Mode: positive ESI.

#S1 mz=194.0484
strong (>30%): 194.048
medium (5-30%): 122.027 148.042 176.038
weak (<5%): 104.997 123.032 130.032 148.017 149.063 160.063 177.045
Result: Ion C6H12NO4S+, likely [M+H]+ of C6H11NO4S; structure open. Estimated probability 0.91. RT 4.1 min.
Candidates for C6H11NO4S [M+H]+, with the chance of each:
- 49% Lactoylcysteine, CC(O)C(=O)NC(CS)C(=O)O
- 3% S-(2-Carboxyethyl)-L-cysteine, NC(CSCCC(=O)O)C(=O)O
- 48% something else
Fragment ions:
- 122.027: C3H8NO2S+ (C3H4O2 lost)
- 130.032: C5H8NOS+ (CH2O2 + H2O lost)
- 148.042: C5H10NO2S+ (CH2O2 lost)
- 176.038: C6H10NO3S+ (H2O lost)
- 194.048: C6H12NO4S+ precursor

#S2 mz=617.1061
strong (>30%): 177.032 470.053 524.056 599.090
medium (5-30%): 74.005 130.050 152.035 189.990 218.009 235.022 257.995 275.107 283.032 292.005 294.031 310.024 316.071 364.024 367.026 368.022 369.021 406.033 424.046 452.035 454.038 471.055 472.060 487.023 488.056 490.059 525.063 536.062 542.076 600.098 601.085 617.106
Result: Not annotated. RT 3.4 min.

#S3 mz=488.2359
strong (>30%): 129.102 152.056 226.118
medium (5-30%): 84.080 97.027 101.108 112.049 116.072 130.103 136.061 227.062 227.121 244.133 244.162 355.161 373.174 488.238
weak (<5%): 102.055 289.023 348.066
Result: Ion C20H34N5O9+, likely [M+H]+ of C20H33N5O9; structure open. Likely class: Polypeptides. Estimated probability 0.94. RT 6.1 min.
Candidates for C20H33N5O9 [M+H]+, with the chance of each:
- 50% Ac-SDKP, CC(=O)NC(CO)C(=O)NC(CC(=O)O)C(=O)NC(CCCCN)C(=O)N1CCCC1C(=O)O
- 6% NCCCCC(NC(=O)C(CC(=O)O)NC(=O)C(N)CCC(=O)O)C(=O)N1CCCC1C(=O)O (in silico)
- 44% something else
Fragment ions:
- 97.027: C3H3N3O+•
- 101.108: C5H13N2+
- 102.055: C4H8NO2+
- 129.102: C6H13N2O+
- 136.061: C5H6N5+
- 152.056: C5H6N5O+
- 226.118: C10H16N3O3+
- 227.062: C4H11N4O7+
- 244.133: C15H18NO2+
- 355.161: C15H23N4O6+ (C5H11NO3 lost)
- 488.238: C20H34N5O9+ precursor

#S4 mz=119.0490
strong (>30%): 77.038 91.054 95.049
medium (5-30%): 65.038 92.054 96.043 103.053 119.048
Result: Composition C8H7O+; not identified further. May be an in-source fragment. Estimated probability 0.91. RT 2.5 min.
Fragment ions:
- 65.038: C5H5+ (C3H2O lost)
- 77.038: C6H5+ (C2H2O lost)
- 91.054: C7H7+ (CO lost)

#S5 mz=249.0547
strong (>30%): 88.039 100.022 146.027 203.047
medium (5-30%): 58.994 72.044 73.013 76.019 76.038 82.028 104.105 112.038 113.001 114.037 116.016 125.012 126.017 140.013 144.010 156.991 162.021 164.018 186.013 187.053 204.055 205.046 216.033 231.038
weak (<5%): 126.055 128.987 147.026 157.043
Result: Ion C8H13N2O5S+, likely [M+H]+ of C8H12N2O5S; structure open. Likely class: Carboxylic acids and derivatives. Estimated probability 0.93. RT 3.9 min.
Candidates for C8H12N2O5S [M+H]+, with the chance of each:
- 17% CC1(C(=O)O)NC(C(=O)NCC(=O)O)CS1 (in silico)
- 3% O=C(O)CNC(=O)C1CSCC(C(=O)O)N1 (in silico)
- 80% something else
Fragment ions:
- 72.044: C3H6NO+ (C5H7NO4S lost)
- 76.038: C2H6NO2+ (C6H7NO3S lost)
- 82.028: C4H4NO+ (C4H9NO4S lost)
- 88.039: C3H6NO2+ (C5H7NO3S lost)
- 100.022: C4H6NS+ (C4H7NO5 lost)
- 112.038: C5H6NO2+ (C3H7NO3S lost)
- 114.037: C5H8NS+ (C3H5NO5 lost)
- 116.016: C4H6NOS+ (C4H7NO4 lost)
- 126.055: C6H8NO2+ (C2H5NO3S lost)
- 146.027: C5H8NO2S+ (C3H5NO3 lost)
- 157.043: C6H9N2OS+ (C2H4O4 lost)
- 162.021: C5H8NO3S+ (C3H5NO2 lost)
- 187.053: C7H11N2O2S+ (CH2O3 lost)
- 203.047: C7H11N2O3S+ (CH2O2 lost)

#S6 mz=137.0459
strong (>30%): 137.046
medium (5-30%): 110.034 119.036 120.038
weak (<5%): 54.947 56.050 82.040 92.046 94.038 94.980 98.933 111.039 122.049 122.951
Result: Ion C5H5N4O+, likely [M+H]+ of C5H4N4O; structure open. Estimated probability 0.95. RT 4.3 min.
Candidates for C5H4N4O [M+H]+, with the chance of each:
- 34% Hypoxanthine, Oc1ncnc2nc[nH]c12
- 14% Allopurinol, Oc1ncnc2n[nH]cc12
- 8% 9-hydroxypurine, On1cnc2cncnc21
- 44% something else
Fragment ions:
- 82.040: C3H4N3+ (C2HNO lost)
- 110.034: C4H4N3O+ (HCN lost)
- 119.036: C5H3N4+ (H2O lost)
- 137.046: C5H5N4O+ precursor

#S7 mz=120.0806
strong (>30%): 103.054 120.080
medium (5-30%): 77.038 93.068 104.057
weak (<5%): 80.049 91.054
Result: Composition C8H10N+; not identified further. May be an in-source fragment. Estimated probability 0.95. RT 5.6 min.
Fragment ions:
- 77.038: C6H5+ (C2H5N lost)
- 80.049: C5H6N+ (C3H4 lost)
- 91.054: C7H7+ (CH3N lost)
- 103.054: C8H7+ (NH3 lost)
- 120.080: C8H10N+ precursor

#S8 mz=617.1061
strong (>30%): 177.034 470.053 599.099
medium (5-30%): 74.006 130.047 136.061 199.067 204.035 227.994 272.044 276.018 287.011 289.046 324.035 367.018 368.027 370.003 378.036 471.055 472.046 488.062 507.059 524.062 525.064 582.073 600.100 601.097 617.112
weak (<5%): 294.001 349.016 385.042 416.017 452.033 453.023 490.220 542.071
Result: Not annotated. RT 3.4 min.

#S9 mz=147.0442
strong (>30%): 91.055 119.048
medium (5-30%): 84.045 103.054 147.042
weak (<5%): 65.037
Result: Composition C9H7O2+; not identified further. May be an in-source fragment. Estimated probability 1.00. RT 2.5 min.
Fragment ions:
- 91.055: C7H7+ (C2O2 lost)
- 103.054: C8H7+ (CO2 lost)
- 119.048: C8H7O+ (CO lost)
- 147.042: C9H7O2+ precursor

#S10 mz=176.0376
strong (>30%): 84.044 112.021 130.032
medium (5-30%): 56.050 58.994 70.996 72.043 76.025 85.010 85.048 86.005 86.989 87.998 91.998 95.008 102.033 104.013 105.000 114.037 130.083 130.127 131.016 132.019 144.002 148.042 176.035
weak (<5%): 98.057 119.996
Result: Composition C6H10NO3S+; not identified further. Estimated probability 1.00. RT 3.0 min.
Fragment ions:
- 56.050: C3H6N+ (C3H4O3S lost)
- 84.044: C4H6NO+ (C2H4O2S lost)
- 85.010: C4H5S+ (C2H5NO3 lost)
- 86.005: C3H4NS+ (C3H6O3 lost)
- 86.989: C3H3OS+ (C3H7NO2 lost)
- 105.000: C3H5O2S+ (C3H5NO lost)
- 112.021: C5H6NS+ (CH2O2 + H2O lost)
- 114.037: C5H8NS+ (CH2O3 lost)
- 130.032: C5H8NOS+ (CH2O2 lost)
- 131.016: C5H7O2S+ (CH3NO lost)
- 148.042: C5H10NO2S+ (CO lost)

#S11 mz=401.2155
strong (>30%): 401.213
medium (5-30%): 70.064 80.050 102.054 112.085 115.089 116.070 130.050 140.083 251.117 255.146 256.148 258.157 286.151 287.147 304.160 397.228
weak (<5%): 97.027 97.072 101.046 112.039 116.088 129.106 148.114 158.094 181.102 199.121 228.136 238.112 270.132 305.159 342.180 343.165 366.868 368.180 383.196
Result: Ion C16H29N6O6+, likely [M+H]+ of C16H28N6O6; structure open. Likely class: Polypeptides. Estimated probability 0.94. RT 6.1 min.
Fragment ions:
- 70.064: C4H8N+
- 80.050: C5H6N+
- 97.027: C3H3N3O+•
- 102.054: C4H8NO2+
- 112.039: C5H6NO2+
- 116.070: C5H10NO2+
- 130.050: C5H8NO3+
- 251.117: C14H13N5+•
- 255.146: C11H19N4O3+ (C5H10N2O3 lost)
- 286.151: C11H20N5O4+ (C5H9NO2 lost)
- 287.147: C10H19N6O4+ (C6H10O2 lost)
- 304.160: C11H22N5O5+ (C5H7NO lost)
- 305.159: C15H21N4O3+ (CH8N2O3 lost)
- 368.180: C15H24N6O5+•
- 401.213: C16H29N6O6+ precursor

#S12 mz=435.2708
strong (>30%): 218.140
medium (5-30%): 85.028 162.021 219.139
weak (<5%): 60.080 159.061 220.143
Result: Composition C20H39N2O8+; not identified further. Estimated probability 0.98. RT 3.7 min.
Fragment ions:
- 60.080: C3H10N+
- 85.028: C4H5O2+
- 218.140: C10H20NO4+

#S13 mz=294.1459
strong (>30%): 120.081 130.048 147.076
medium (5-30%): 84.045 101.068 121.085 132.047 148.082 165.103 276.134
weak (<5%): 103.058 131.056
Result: [M+H]+ of C14H19N3O4: Phe-Gln, NC(=O)CCC(NC(=O)C(N)Cc1ccccc1)C(=O)O, or an isomer much like it. Likely class: Carboxylic acids and derivatives. Estimated probability 0.90. RT 5.7 min.
Candidates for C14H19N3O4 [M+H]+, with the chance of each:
- 90% Phe-Gln, NC(=O)CCC(NC(=O)C(N)Cc1ccccc1)C(=O)O
- 10% something else
Fragment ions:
- 84.045: C4H6NO+
- 120.081: C8H10N+ (C6H10N2O4 lost)
- 147.076: C5H11N2O3+ (C9H9NO lost)
- 276.134: C14H18N3O3+ (H2O lost)

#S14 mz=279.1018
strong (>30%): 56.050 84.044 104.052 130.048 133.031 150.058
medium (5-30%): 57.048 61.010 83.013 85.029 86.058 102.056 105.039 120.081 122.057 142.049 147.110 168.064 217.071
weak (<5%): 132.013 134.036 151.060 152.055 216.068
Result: Putatively gamma-Glutamylmethionine (C10H18N2O5S, [M+H]+): CSCCC(N=C(O)CCC(N)C(=O)O)C(=O)O. RT 5.7 min.
Fragment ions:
- 56.050: C3H6N+
- 61.010: C2H5S+
- 84.044: C4H6NO+ (C6H13NO4S lost)
- 104.052: C4H10NS+ (C6H9NO5 lost)
- 133.031: C5H9O2S+ (C5H10N2O3 lost)
- 150.058: C5H12NO2S+ (C5H7NO3 lost)
- 216.068: C9H14NO3S+ (CH5NO2 lost)

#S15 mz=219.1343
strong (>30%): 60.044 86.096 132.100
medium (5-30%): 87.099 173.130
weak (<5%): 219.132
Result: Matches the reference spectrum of Serylleucine. Formula C9H18N2O4, ion [M+H]+, structure CC(C)CC(NC(=O)C(N)CO)C(=O)O. Stereochemistry is not determined. RT 6.0 min.
Fragment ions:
- 60.044: C2H6NO+ (C7H13NO3 lost)
- 86.096: C5H12N+ (C4H7NO4 lost)
- 219.132: C9H19N2O4+ precursor

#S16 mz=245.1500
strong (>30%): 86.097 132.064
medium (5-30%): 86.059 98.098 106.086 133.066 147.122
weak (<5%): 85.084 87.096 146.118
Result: Ion C11H21N2O4+, likely [M+H]+ of C11H20N2O4; structure open. Estimated probability 0.98. RT 6.0 min.
Candidates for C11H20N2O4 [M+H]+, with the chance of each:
- 51% CC(C)CC(N)C(=O)N1CC(O)CC1C(=O)O
- 13% isoleucyl-hydroxyproline, CCC(C)C(N)C(=O)N1CC(O)CC1C(=O)O
- 36% something else
Fragment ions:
- 86.059: C4H8NO+ (C7H13NO3 lost)
- 86.097: C5H12N+ (C6H9NO4 lost)
- 106.086: C4H12NO2+ (C7H9NO2 lost)
- 132.064: C5H10NO3+ (C6H11NO lost)
- 146.118: C7H16NO2+ (C4H5NO2 lost)

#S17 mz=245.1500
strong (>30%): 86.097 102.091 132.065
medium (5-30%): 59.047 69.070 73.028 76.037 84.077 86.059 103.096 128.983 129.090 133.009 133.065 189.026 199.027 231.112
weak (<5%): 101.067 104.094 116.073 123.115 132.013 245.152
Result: Ion C11H21N2O4+, likely [M+H]+ of C11H20N2O4; structure open. Estimated probability 0.93. RT 5.5 min.
Candidates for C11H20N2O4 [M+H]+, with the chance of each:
- 21% CC(C)CC(N)C(=O)N1CC(O)CC1C(=O)O
- 15% isoleucyl-hydroxyproline, CCC(C)C(N)C(=O)N1CC(O)CC1C(=O)O
- 64% something else
Fragment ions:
- 69.070: C5H9+ (C6H12N2O4 lost)
- 73.028: C3H5O2+ (C8H16N2O2 lost)
- 86.097: C5H12N+ (C6H9NO4 lost)
- 102.091: C5H12NO+ (C6H9NO3 lost)
- 129.090: C7H13O2+ (C4H8N2O2 lost)
- 132.065: C5H10NO3+ (C6H11NO lost)
- 133.065: C9H9O+ (C2H12N2O3 lost)
- 245.152: C11H21N2O4+ precursor

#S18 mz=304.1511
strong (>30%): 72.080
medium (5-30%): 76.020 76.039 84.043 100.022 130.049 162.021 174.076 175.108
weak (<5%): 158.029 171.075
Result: Ion C12H22N3O6+, likely [M+H]+ of C12H21N3O6; structure open. Estimated probability 0.96. RT 4.4 min.
Candidates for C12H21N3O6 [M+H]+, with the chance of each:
- 11% gamma-Glu-Val-Gly, CC(C)C(NC(=O)CCC(N)C(=O)O)C(=O)NCC(=O)O
- 89% something else
Fragment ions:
- 72.080: C4H10N+
- 76.039: C2H6NO2+
- 84.043: C4H6NO+
- 130.049: C5H8NO3+ (C7H14N2O3 lost)
- 174.076: C7H12NO4+ (C5H10N2O2 lost)
- 175.108: C7H15N2O3+ (C5H7NO3 lost)

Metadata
Organism: Homo sapiens
Acquired on: 6545 Q-TOF LC/MS
Preparation in this study: 5 million A549 cells extracted with cold methanol/water, lyophilized, redissolved in acetonitrile/water; Agilent 1290 UHPLC with Poroshell 120 SB-C18 column, Agilent 6545 Q-TOF.
Material: lung cancer cell lysate
Strain: A549
Title: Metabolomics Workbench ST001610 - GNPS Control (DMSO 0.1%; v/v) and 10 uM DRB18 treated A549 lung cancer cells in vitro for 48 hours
